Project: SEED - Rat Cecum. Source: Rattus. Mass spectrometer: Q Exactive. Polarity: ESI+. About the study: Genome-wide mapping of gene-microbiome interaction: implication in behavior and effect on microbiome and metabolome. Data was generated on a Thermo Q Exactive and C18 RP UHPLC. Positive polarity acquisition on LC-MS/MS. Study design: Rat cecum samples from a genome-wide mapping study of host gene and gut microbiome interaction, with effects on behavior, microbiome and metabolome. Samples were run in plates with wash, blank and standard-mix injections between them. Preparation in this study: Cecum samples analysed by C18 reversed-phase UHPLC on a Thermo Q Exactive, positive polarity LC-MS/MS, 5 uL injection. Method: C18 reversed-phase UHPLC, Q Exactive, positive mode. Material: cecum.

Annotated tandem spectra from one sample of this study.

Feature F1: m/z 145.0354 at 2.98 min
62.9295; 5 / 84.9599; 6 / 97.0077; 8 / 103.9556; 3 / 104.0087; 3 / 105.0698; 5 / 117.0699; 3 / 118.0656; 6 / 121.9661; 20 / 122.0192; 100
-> No annotation.

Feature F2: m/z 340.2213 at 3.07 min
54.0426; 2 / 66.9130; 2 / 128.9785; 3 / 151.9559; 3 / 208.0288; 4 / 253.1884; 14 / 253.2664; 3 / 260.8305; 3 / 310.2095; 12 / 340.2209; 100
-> Unassigned.

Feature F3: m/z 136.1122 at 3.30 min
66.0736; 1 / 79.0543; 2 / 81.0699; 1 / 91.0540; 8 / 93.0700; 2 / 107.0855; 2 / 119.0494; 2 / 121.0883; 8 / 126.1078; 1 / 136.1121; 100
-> The ion is C9H14N+.
Peaks:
- 136.1121: precursor
- 121.0883: C8H11N+•
- 107.0855: C8H11+
- 93.0700: C7H9+
- 91.0540: C7H7+
- 81.0699: C6H9+
- 79.0543: C6H7+
